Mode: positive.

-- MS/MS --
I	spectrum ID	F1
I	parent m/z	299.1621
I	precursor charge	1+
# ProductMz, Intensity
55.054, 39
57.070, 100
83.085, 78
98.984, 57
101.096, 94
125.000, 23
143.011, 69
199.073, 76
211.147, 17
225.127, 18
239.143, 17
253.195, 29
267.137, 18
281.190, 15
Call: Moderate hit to Bis(2-butoxyethyl) hydrogen phosphate, C(CC)COCCOP(=O)(O)OCCOCCCC; C12H27O6P as [M+H]+. The formula is firmer than the structure. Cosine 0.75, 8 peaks. Retention 1134 s.

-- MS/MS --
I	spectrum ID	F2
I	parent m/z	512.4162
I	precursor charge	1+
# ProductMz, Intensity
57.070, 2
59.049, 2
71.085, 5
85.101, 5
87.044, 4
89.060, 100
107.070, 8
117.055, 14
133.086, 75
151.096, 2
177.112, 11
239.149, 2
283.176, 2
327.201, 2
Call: Ion C26H58NO8+, likely [M+NH4]+ of C26H54O8; structure open. Retention 1147 s.
Ranked candidates for C26H54O8 [M+NH4]+: Dodecylheptaglycol, CCCCCCCCCCCCOCCOCCOCCOCCOCCOCCOCCO: 32% | CCCCCCCCCCC(C)OCCOCCOCCOCCOCCOCCOCCO (in silico): 4% | something else: 64%

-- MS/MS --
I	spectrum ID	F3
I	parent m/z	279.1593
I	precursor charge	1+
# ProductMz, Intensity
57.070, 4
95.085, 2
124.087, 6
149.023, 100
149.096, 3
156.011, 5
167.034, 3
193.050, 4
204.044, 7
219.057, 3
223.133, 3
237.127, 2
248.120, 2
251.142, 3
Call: Ion C16H23O4+, likely [M+H]+ of C16H22O4; structure open. Retention 1152 s.
Ranked candidates for C16H22O4 [M+H]+: Dibutyl phthalate, CCCCOC(=O)c1ccccc1C(=O)OCCCC: 17% | Diisobutyl phthalate, CC(C)COC(=O)c1ccccc1C(=O)OCC(C)C: 7% | MEHP, CCCCC(CC)COC(=O)c1ccccc1C(=O)O: 4% | something else: 72%

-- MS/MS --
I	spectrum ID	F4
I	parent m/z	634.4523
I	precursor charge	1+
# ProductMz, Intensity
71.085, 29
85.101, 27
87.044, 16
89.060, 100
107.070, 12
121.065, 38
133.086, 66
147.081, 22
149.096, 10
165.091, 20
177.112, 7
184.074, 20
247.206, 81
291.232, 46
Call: [M+NH4]+ of Nonoxynol-9 (C33H60O10); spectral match. O(CCO)CCOCCOCCOCCOCCOCCOCCOCCOc1ccc(CCCCCCCCC)cc1. Retention 1163 s.

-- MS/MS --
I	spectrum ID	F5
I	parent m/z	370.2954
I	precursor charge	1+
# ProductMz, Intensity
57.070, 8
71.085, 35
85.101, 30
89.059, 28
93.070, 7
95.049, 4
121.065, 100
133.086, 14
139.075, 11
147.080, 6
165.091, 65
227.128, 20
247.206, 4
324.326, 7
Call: Ion C21H40NO4+, likely [M+NH4]+ of C21H36O4; structure open. Likely class: Phenol ethers. Retention 1171 s.
Ranked candidates for C21H36O4 [M+NH4]+: CCCCCCC(C)(C)c1ccc(OCCOCCOCCO)cc1: 29% | something else: 71%

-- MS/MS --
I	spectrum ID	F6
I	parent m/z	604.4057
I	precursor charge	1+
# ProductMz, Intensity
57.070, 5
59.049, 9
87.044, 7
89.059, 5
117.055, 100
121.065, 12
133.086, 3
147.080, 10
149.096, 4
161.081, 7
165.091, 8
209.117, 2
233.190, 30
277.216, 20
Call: Ion C31H58NO10+, likely [M+NH4]+ of C31H54O10; structure open. Retention 1177 s.
Ranked candidates for C31H54O10 [M+NH4]+: COC(=O)COCCOCCOCCOCCOCCOCCOCCOc1ccc(C(C)(C)CC(C)(C)C)cc1 (in silico): 17% | CCCCCCCCc1ccc(OCCOCCOCCOCCOCCOCCOCCOCC(=O)OC)cc1: 10% | something else: 73%

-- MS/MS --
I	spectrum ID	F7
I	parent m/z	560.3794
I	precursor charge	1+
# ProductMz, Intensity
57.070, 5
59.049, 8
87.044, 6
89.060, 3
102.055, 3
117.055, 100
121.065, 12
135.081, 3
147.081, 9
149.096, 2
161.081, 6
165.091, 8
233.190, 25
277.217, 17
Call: Ion C29H54NO9+, likely [M+NH4]+ of C29H50O9; structure open. Likely class: Benzene and substituted derivatives. Retention 1180 s.
Ranked candidates for C29H50O9 [M+NH4]+: COC(=O)COCCOCCOCCOCCOCCOCCOc1ccc(C(C)(C)CC(C)(C)C)cc1 (in silico): 22% | CCCCCCCCc1ccc(OCCOCCOCCOCCOCCOCCOCC(=O)OC)cc1: 4% | something else: 74%

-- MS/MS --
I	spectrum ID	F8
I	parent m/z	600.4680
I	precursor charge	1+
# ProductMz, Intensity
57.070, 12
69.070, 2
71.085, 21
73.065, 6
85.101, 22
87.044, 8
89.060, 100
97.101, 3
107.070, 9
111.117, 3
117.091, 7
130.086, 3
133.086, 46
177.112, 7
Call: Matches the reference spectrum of Polidocanol. Formula C30H62O10, ion [M+NH4]+, structure C(CCCC)CCCCCCCOCCOCCOCCOCCOCCOCCOCCOCCOCCO. Chain isomers are possible. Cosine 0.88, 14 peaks. Retention 1183 s.

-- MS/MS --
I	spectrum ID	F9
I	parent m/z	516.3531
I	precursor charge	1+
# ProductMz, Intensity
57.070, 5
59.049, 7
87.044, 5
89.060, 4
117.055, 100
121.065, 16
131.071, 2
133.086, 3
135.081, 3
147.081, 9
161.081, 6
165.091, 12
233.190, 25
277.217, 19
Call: Ion C27H50NO8+, likely [M+NH4]+ of C27H46O8; structure open. Retention 1184 s.
Ranked candidates for C27H46O8 [M+NH4]+: COC(=O)COCCOCCOCCOCCOCCOc1ccc(C(C)(C)CC(C)(C)C)cc1 (in silico): 23% | something else: 77%

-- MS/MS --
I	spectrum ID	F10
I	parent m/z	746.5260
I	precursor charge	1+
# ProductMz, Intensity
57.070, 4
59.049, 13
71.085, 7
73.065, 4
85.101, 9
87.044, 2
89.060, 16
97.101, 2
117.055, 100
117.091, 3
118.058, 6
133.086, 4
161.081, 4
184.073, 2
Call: Ion C36H76NO14+, likely [M+NH4]+ of C36H72O14; structure open. Retention 1188 s.
Ranked candidates for C36H72O14 [M+NH4]+: CCCCCCCCCCCOCCOCCOCCOCCOCCOCCOCCOCCOCCOCCOCCOCC(=O)OC (in silico): 11% | CCCCCCCCCCCCOCCOCCOCCOCCOCCOCCOCCOCCOCCOCCOCCOCC(=O)O: 5% | something else: 84%

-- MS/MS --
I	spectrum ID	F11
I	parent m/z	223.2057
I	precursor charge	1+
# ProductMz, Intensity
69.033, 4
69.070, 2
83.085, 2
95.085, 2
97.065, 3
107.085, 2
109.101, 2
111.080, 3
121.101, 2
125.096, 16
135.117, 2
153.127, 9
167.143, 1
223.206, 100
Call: Ion C15H27O+, likely [M+H]+ of C15H26O; structure open. Retention 1189 s.
Ranked candidates for C15H26O [M+H]+: 3-heptyl-5,5-dimethylcyclohex-2-en-1-one, CCCCCCCC1=CC(=O)CC(C)(C)C1: 43% | something else: 57%

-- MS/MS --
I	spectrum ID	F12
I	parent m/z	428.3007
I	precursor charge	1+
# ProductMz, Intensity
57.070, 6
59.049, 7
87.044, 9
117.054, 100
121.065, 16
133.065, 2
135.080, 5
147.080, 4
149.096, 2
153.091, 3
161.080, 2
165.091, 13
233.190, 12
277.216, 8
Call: Ion C23H42NO6+, likely [M+NH4]+ of C23H38O6; structure open. Retention 1192 s.
Ranked candidates for C23H38O6 [M+NH4]+: COC(=O)COCCOCCOCCOc1ccc(C(C)(C)CC(C)(C)C)cc1 (in silico): 20% | CCCCCCCCc1ccc(OCCOCCOCCOCC(=O)OC)cc1: 4% | something else: 76%

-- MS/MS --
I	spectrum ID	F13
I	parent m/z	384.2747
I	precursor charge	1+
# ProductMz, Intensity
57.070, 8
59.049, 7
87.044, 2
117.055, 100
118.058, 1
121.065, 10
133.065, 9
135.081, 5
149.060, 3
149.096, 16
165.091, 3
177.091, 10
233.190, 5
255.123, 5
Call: Composition C21H38NO5+; not identified further. Retention 1195 s.

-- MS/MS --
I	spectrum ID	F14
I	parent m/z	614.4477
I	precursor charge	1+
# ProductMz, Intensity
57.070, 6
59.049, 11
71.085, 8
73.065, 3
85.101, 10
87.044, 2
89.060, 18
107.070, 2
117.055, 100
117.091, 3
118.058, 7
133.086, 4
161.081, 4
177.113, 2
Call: Ion C30H64NO11+, likely [M+NH4]+ of C30H60O11; structure open. Likely class: Carboxylic acids and derivatives. Retention 1197 s.
Ranked candidates for C30H60O11 [M+NH4]+: CCCCCCCCCCCOCCOCCOCCOCCOCCOCCOCCOCCOCC(=O)OC (in silico): 20% | CCCCCCCCCCOCCOCCOCCOCCOCCOCCOCCOCCOCCC(=O)OC: 4% | something else: 76%

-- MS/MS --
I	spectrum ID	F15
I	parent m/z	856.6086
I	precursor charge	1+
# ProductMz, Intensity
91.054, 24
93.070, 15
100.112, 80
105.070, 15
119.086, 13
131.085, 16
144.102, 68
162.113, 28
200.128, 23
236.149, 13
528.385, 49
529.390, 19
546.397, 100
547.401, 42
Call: DGTS 44:12, C54H81NO7, [M+H]+; DGTS or DGTA betaine lipid by its class-specific fragments. Sum composition; the individual chains are not resolved. Retention 1234 s.

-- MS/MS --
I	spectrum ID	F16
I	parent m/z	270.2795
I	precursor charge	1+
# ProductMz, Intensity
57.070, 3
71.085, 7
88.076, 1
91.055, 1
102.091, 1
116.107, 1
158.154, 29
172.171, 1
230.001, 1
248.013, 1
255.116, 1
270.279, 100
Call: Ion C17H36NO+, likely [M+H]+ of C17H35NO; structure open. Retention 1247 s.
Ranked candidates for C17H35NO [M+H]+: N,N-bis(2-ethylhexyl)formamide, CCCCC(CC)CN(C=O)CC(CC)CCCC: 28% | N,N-dioctylformamide, CCCCCCCCN(C=O)CCCCCCCC: 6% | N-octylnonanamide, CCCCCCCCNC(=O)CCCCCCCC: 4% | something else: 62%

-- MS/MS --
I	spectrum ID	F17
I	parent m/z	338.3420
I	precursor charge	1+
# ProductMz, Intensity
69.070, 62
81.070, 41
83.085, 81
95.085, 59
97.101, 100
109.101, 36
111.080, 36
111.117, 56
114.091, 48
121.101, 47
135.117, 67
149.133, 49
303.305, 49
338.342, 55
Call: C22H43NO, seen as [M+H]+: FA 22:1 amide. Retention 1277 s.

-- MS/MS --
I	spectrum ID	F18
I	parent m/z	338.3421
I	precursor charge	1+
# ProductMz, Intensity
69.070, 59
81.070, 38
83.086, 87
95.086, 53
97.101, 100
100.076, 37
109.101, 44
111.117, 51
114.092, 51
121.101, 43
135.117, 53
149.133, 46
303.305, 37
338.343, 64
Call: FA 22:1 amide, C22H43NO, [M+H]+ (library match). Double-bond position and branching are not determined. Retention 1328 s.

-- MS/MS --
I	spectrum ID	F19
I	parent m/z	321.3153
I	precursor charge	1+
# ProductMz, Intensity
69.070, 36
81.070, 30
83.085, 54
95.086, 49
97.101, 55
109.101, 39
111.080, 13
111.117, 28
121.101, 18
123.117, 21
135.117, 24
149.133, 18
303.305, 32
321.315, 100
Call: Composition C22H41O+; not identified further. Retention 1329 s.

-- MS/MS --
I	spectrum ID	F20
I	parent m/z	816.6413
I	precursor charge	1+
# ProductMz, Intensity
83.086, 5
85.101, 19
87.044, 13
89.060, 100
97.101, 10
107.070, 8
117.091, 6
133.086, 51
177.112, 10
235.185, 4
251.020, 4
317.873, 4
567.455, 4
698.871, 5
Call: Ion C42H90NO13+, likely [M+NH4]+ of C42H86O13; structure open. Likely class: Organooxygen compounds. Retention 1338 s.
Ranked candidates for C42H86O13 [M+NH4]+: CCCCCCCCCCCCCCCCCCOCCOCCOCCOCCOCCOCCOCCOCCOCCOCCOCCOCCO: 48% | CCCCCCCCC(CCCCCCCC)COCCOCCOCCOCCOCCOCCOCCOCCOCCOCCOCCOCCO: 3% | something else: 49%

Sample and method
Source given for the study: environmental samples
MS platform: Q Exactive
Study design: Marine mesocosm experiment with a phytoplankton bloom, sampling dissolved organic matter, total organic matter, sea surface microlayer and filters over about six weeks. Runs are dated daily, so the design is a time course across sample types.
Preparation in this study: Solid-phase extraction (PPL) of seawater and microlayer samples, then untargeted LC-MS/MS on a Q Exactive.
Setting: seaspray mesocosm
Material: total organic matter
Extract: solid-phase extraction (PPL)
Study: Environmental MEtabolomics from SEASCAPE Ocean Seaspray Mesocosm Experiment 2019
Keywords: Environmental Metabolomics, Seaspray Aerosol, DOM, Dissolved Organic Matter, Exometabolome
